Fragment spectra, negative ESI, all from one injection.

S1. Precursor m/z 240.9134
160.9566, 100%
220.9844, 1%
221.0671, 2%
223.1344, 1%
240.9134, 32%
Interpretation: C6H3Cl2O4S-; most likely C6H4Cl2O4S as [M-H]-. No structure assigned.
Ranked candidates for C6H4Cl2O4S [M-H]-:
- 0.29 3,5-dichloro-4-hydroxybenzenesulfonic acid, O=S(=O)(O)c1cc(Cl)c(O)c(Cl)c1
- 0.08 3,5-dichloro-2-hydroxybenzenesulfonic acid, O=S(=O)(O)c1cc(Cl)cc(Cl)c1O
- 0.63 other

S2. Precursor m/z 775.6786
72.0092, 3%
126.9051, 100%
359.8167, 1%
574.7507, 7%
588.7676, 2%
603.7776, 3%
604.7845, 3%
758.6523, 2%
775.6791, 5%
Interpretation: [M-H]-, C15H11I4NO4, NC(Cc1cc(I)c(Oc2cc(I)c(O)c(I)c2)c(I)c1)C(=O)O, Thyroxine [level 2]. Class: Organic acids and derivatives / Carboxylic acids and derivatives. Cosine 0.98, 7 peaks.

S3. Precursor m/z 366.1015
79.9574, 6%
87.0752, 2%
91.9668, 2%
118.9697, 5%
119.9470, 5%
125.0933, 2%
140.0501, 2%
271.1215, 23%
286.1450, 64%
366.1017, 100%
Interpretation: C17H20NO6S-; most likely C17H21NO6S as [M-H]-. No structure assigned.

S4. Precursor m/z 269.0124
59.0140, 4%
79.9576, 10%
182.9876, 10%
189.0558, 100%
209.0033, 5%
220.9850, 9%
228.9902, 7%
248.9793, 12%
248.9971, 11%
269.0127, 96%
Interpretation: C11H9O6S-; most likely C11H10O6S as [M-H]-. No structure assigned.

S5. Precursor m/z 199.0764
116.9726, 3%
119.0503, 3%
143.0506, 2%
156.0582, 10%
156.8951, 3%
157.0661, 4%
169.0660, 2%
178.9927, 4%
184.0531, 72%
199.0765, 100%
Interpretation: C13H11O2-; most likely C13H12O2 as [M-H]-. No structure assigned.
Ranked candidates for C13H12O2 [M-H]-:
- 0.10 9b-methyl-1,4-dihydrocyclopenta[c]chromen-2-one, CC12CC(=O)C=C1COc1ccccc12
- 0.06 COc1cc(O)cc(-c2ccccc2)c1
- 0.84 other

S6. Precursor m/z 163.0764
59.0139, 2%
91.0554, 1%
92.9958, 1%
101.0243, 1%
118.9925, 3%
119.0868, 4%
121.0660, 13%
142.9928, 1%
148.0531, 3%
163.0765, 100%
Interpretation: Composition C10H11O2-; not identified further.

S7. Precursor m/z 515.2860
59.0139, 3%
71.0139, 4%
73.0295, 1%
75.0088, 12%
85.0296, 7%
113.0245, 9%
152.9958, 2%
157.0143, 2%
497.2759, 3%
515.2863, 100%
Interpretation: C26H43O10-; most likely C26H44O10 as [M-H]-. No structure assigned.

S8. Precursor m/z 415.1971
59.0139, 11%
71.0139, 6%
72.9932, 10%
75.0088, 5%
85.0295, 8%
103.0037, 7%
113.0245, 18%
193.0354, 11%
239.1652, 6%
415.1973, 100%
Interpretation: Peaks explained: 193.0354 C6H9O7-, 113.0245 C5H5O3-. C20H31O9-; most likely C20H32O9 as [M-H]-. No structure assigned.

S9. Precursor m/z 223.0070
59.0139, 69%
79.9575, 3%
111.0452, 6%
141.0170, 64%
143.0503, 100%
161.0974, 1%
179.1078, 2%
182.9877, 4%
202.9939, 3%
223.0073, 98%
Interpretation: Peaks explained: 143.0503 C10H7O-, 59.0139 C2H3O2-. C10H7O4S-; most likely C10H8O4S as [M-H]-. No structure assigned. Likely class: Naphthalenes.
Ranked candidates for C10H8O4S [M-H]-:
- 0.13 2-naphthyl sulfate, O=S(=O)(O)Oc1ccc2ccccc2c1
- 0.12 1-Hydroxynaphthalene-4-sulfonic acid, O=S(=O)(O)c1ccc(O)c2ccccc12
- 0.07 naphthalen-1-yl hydrogen sulfate, O=S(=O)(O)Oc1cccc2ccccc12
- 0.68 other

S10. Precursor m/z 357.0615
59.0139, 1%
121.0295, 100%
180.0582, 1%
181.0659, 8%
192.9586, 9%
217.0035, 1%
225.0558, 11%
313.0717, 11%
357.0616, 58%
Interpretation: Fragments: 313.0717 C17H13O6-, 121.0295 C7H5O2-. C18H13O8-; most likely C18H14O8 as [M-H]-. No structure assigned.
Ranked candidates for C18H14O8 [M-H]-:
- 0.30 4-[2-(4-carboxybenzoyl)oxyethoxycarbonyl]benzoic acid, O=C(O)c1ccc(C(=O)OCCOC(=O)c2ccc(C(=O)O)cc2)cc1
- 0.05 3-[2-(3-carboxybenzoyl)oxyethoxycarbonyl]benzoic acid, O=C(O)c1cccc(C(=O)OCCOC(=O)c2cccc(C(=O)O)c2)c1
- 0.65 other

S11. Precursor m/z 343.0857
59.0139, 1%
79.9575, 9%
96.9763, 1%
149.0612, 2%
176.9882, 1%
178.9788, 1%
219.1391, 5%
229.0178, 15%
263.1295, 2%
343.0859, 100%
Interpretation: C15H19O7S-; most likely C15H20O7S as [M-H]-. No structure assigned.
Ranked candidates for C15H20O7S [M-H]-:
- 0.14 gamma-CEHC sulfate, Cc1c(OS(=O)(=O)O)cc2c(c1C)OC(C)(CCC(=O)O)CC2
- 0.86 other

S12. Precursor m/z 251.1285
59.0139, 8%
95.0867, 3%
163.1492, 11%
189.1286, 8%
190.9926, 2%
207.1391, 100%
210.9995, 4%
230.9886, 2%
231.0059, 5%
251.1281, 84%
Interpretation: Fragment formulas: 207.1391 C13H19O2-, 189.1286 C13H17O-, 163.1492 C12H19-, 59.0139 C2H3O2-. C14H19O4-; most likely C14H20O4 as [M-H]-. No structure assigned.

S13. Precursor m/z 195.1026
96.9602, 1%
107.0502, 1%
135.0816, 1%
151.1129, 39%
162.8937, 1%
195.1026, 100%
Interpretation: C11H15O3-; most likely C11H16O3 as [M-H]-. No structure assigned.
Ranked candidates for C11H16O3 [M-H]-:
- 0.28 3-(4-methyl-5-propylfuran-2-yl)propanoic acid, CCCc1oc(CCC(=O)O)cc1C
- 0.07 Germicidin, CCc1c(O)cc(C(C)CC)oc1=O
- 0.06 4-hydroxy-5-methyl-6-pentan-2-ylpyran-2-one, CCCC(C)c1oc(=O)cc(O)c1C
- 0.59 other

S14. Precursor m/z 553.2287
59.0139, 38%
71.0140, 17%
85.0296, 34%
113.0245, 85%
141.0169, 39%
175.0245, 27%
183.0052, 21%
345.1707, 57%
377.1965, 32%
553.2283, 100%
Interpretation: Main product ions: 377.1965 C21H29O6-, 345.1707 C20H25O5-, 175.0245 C6H7O6-, 113.0245 C5H5O3-, 85.0296 C4H5O2-, 59.0139 C2H3O2-. C27H37O12-; most likely C27H38O12 as [M-H]-. No structure assigned.

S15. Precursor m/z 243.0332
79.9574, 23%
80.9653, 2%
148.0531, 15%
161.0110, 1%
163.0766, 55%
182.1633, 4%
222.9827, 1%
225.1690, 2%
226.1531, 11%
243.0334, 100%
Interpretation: C10H11O5S-; most likely C10H12O5S as [M-H]-. No structure assigned. Likely class: Organic sulfuric acids and derivatives.
Ranked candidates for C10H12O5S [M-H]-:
- 0.37 eugenol sulfate, C=CCc1ccc(OS(=O)(=O)O)c(OC)c1
- 0.63 other

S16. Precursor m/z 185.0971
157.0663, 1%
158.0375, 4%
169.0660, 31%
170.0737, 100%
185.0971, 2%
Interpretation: C13H13O-; most likely C13H14O as [M-H]-. No structure assigned.

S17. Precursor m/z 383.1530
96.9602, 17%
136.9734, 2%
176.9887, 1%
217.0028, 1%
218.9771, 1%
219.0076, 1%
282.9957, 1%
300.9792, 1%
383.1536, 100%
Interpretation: C19H27O6S-; most likely C19H28O6S as [M-H]-. No structure assigned. Likely class: Steroids and steroid derivatives.
Ranked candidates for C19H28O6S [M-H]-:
- 0.06 3beta-sulfooxy-16alpha-hydroxy-androst-5-en-17-one, CC12CCC3C(CC=C4CC(OS(=O)(=O)O)CCC43C)C1CC(O)C2=O
- 0.03 3b,16a-Dihydroxyandrostenone sulfate, CC12CCC3C(CCC4CC(=O)C=C(O)C43C)C1CC(OS(=O)(=O)O)C2
- 0.03 19-hydroxy-17-oxoandrost-5-en-3-yl sulfuric acid, CC12CCC3C(CC=C4CC(OS(=O)(=O)O)CCC43CO)C1CCC2=O
- 0.88 other

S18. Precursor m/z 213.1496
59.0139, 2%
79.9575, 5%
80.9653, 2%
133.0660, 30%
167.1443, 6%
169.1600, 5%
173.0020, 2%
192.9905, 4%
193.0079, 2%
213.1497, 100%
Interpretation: Main product ions: 169.1600 C11H21O-, 167.1443 C11H19O-, 133.0660 C9H9O-. Composition C12H21O3-; not identified further.

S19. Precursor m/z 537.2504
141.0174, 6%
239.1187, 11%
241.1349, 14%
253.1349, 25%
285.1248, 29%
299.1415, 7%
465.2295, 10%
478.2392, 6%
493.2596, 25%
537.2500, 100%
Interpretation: Fragment formulas: 493.2596 C31H33N4O2-, 285.1248 C16H17N2O3-, 253.1349 C16H17N2O-, 241.1349 C15H17N2O-. C32H33N4O4-; most likely C32H34N4O4 as [M-H]-. No structure assigned. Likely class: Tetrapyrroles and derivatives.

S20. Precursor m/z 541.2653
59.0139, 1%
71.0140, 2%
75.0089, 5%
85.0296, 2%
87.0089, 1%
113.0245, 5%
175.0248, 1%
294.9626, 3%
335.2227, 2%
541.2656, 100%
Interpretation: C27H41O11-; most likely C27H42O11 as [M-H]-. No structure assigned.
Ranked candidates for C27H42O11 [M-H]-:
- 0.21 CC12CCC(O)CC1CCC1C2C(O)CC2(C)C1CCC2(O)C(=O)COC1OC(C(=O)O)C(O)C(O)C1O
- 0.79 other

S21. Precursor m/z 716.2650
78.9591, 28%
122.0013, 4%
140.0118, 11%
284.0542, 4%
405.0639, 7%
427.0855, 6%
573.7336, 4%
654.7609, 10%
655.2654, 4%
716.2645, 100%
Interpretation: Unassigned.

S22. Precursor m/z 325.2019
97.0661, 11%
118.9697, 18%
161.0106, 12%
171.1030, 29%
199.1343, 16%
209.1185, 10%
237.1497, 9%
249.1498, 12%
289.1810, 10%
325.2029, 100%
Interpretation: Composition C18H29O5-; not identified further.

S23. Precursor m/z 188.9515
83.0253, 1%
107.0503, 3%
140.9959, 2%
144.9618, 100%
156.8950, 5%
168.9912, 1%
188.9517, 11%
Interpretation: C7H3Cl2O2-; most likely C7H4Cl2O2 as [M-H]-. No structure assigned. Likely class: Benzene and substituted derivatives.
Ranked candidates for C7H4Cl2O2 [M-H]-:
- 0.44 2,4-Dichlorobenzoic acid, O=C(O)c1ccc(Cl)cc1Cl
- 0.13 3,4-dichlorobenzoic acid, O=C(O)c1ccc(Cl)c(Cl)c1
- 0.12 2,5-dichlorobenzoic acid, O=C(O)c1cc(Cl)ccc1Cl
- 0.31 other

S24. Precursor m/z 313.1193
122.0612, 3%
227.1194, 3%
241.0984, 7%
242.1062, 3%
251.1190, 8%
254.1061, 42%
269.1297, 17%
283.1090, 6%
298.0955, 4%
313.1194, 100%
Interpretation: Level 4: C17H18N2O4 | [M-H]-.

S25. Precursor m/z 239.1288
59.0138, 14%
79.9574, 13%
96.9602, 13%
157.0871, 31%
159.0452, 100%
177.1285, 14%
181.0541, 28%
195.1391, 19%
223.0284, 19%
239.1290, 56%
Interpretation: Assigned ions: 195.1391 C12H19O2-, 177.1285 C12H17O-, 159.0452 C10H7O2-, 157.0871 C8H13O3-, 59.0138 C2H3O2-. Composition C13H19O4-; not identified further.

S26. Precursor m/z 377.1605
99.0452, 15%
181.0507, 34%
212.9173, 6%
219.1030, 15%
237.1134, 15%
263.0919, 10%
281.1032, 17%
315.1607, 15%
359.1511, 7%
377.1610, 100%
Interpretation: Fragments: 281.1032 C14H17O6-, 237.1134 C13H17O4-, 219.1030 C13H15O3-, 181.0507 C9H9O4-. C20H25O7-; most likely C20H26O7 as [M-H]-. No structure assigned.

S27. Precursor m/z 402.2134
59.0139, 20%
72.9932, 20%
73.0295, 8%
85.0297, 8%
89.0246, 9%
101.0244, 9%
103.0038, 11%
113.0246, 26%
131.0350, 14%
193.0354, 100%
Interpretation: Tentative composition C19H32NO8-.

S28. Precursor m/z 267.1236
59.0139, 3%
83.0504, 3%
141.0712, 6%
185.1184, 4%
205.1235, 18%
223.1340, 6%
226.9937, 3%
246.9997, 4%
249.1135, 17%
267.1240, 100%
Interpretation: C14H19O5-; most likely C14H20O5 as [M-H]-. No structure assigned.

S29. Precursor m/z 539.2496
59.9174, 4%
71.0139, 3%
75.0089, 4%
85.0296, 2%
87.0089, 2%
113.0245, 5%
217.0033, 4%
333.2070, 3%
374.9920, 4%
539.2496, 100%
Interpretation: C27H39O11-; most likely C27H40O11 as [M-H]-. No structure assigned. Likely class: Steroids and steroid derivatives.
Ranked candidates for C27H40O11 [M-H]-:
- 0.34 CC12CCC(O)CC1CCC1C2C(=O)CC2(C)C1CCC2(O)C(=O)COC1OC(C(=O)O)C(O)C(O)C1O
- 0.06 CC12CCC(OC3OC(C(=O)O)C(O)C(O)C3O)CC1CCC1C2C(=O)CC2(C)C1CCC2(O)C(=O)CO
- 0.04 Tetrahydroaldosterone-3-glucuronide, CC12CCC(OC3OC(C(=O)O)C(O)C(O)C3O)CC1CCC1C2C2CC3(C(O)O2)C(C(=O)CO)CCC13
- 0.56 other

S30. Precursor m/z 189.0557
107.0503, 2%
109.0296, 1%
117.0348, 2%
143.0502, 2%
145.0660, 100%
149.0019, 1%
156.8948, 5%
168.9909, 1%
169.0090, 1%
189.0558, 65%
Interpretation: Composition C11H9O3-; not identified further.

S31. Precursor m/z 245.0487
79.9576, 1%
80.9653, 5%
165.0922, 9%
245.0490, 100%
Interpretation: C10H13O5S-; most likely C10H14O5S as [M-H]-. No structure assigned. Likely class: Organic sulfuric acids and derivatives.
Ranked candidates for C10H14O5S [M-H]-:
- 0.41 (3-tert-butyl-4-hydroxyphenyl) hydrogen sulfate, CC(C)(C)c1cc(OS(=O)(=O)O)ccc1O
- 0.06 (2-tert-butyl-4-hydroxyphenyl) hydrogen sulfate, CC(C)(C)c1cc(O)ccc1OS(=O)(=O)O (in silico)
- 0.53 other

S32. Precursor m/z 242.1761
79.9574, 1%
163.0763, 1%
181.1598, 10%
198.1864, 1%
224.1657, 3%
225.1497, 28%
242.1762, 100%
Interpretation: C13H24NO3-; most likely C13H25NO3 as [M-H]-. No structure assigned. Likely class: Fatty Acyls.
Ranked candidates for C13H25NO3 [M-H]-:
- 0.17 13-amino-13-oxotridecanoic acid, NC(=O)CCCCCCCCCCCC(=O)O (in silico)
- 0.83 other

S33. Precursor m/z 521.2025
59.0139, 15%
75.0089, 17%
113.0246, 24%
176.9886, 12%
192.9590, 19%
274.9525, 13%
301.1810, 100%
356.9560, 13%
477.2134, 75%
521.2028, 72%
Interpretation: Composition C26H33O11-; not identified further.

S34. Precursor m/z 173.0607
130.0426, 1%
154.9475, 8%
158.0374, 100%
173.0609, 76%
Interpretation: C11H9O2-; most likely C11H10O2 as [M-H]-. No structure assigned.
Ranked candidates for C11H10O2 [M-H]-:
- 0.35 Menadiol, Cc1cc(O)c2ccccc2c1O
- 0.12 4-Methoxy-1-naphthol, COc1ccc(O)c2ccccc12
- 0.53 other

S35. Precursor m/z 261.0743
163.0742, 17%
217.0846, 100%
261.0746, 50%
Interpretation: C12H14NaO5-; most likely C12H16O5 as [M+Na-2H]-. No structure assigned. This ion alone may not settle the call.

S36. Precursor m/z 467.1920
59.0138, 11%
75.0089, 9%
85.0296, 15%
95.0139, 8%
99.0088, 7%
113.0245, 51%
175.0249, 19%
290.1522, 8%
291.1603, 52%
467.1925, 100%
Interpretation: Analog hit: alpha-CEHC glucuronide | Cc1c(C)c2c(c(C)c1OC1OC(C(=O)O)C(O)C(O)C1O)CCC(C)(CCC(=O)O)O2 | [M-H]- | delta +14.0157 | +CH2. Formula C23H32O10, [M-H]-. The formula is firmer than the structure.

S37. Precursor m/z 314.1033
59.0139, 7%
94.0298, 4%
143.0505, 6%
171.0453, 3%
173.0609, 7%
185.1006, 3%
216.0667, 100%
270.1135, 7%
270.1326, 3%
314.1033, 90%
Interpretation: C17H16NO5-; most likely C17H17NO5 as [M-H]-. No structure assigned.

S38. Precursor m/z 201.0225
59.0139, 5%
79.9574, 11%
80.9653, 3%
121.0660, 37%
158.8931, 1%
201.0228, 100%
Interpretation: Level 4: C8H10O4S | [M-H]-.
